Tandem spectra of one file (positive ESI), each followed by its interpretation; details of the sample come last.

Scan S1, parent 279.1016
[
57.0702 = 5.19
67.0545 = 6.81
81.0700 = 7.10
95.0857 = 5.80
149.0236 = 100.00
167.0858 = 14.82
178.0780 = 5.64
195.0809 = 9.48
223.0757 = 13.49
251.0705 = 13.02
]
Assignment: Ion formula C18H15O3+; adduct and structure open. Confidence 0.98. tR 8.7 min. CE 40.
Peaks:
- 251.0705 = C16H11O3+
- 223.0757 = C15H11O2+
- 195.0809 = C14H11O+
- 167.0858 = C13H11+
- 149.0236 = C8H5O3+
- 81.0700 = C6H9+
- 67.0545 = C5H7+

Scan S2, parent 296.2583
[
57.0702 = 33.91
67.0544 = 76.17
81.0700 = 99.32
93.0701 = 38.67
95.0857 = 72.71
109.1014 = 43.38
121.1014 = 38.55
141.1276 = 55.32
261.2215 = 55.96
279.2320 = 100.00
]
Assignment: Ion formula C18H34NO2+; adduct and structure open. Confidence 1.00. tR 8.7 min. CE 40.
Peaks:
- 279.2320 = C18H31O2+
- 261.2215 = C18H29O+
- 141.1276 = C9H17O+
- 121.1014 = C9H13+
- 109.1014 = C8H13+
- 95.0857 = C7H11+
- 93.0701 = C7H9+
- 81.0700 = C6H9+
- 67.0544 = C5H7+
- 57.0702 = C4H9+

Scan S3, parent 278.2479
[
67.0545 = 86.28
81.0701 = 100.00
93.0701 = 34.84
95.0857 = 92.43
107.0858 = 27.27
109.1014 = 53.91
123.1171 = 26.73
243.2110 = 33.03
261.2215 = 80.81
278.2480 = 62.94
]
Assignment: Ion formula C18H32NO+; adduct and structure open. Class: Fatty Acyls. Confidence 0.98. tR 8.7 min. CE 40.
Peaks:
- 278.2480 = precursor
- 261.2215 = C18H29O+
- 243.2110 = C18H27+
- 123.1171 = C9H15+
- 109.1014 = C8H13+
- 107.0858 = C8H11+
- 95.0857 = C7H11+
- 93.0701 = C7H9+
- 81.0701 = C6H9+
- 67.0545 = C5H7+

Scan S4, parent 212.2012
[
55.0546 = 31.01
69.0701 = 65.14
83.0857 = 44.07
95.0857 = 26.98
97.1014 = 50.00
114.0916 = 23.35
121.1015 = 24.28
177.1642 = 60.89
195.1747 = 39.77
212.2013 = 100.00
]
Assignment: Ion formula C13H26NO+; adduct and structure open. Confidence 1.00. tR 8.7 min. CE 40.
Peaks:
- 212.2013 = precursor
- 195.1747 = C13H23O+
- 177.1642 = C13H21+
- 114.0916 = C6H12NO+
- 97.1014 = C7H13+
- 95.0857 = C7H11+
- 83.0857 = C6H11+
- 69.0701 = C5H9+
- 55.0546 = C4H7+

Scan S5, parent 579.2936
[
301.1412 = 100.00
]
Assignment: Ion formula C32H44NaO8+; adduct and structure open. Confidence 0.92. tR 8.6 min. CE 40.
Peaks:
- 301.1412 = C16H22NaO4+

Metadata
Species: Mus musculus
Acquired on: Thermo Q Exactive HF hybrid Orbitrap
Treatment: room temperature control 23 C
Genotype: wild type
Time: 2 days
Method: positive mode, BEH C18
Material: brown adipose tissue
Project: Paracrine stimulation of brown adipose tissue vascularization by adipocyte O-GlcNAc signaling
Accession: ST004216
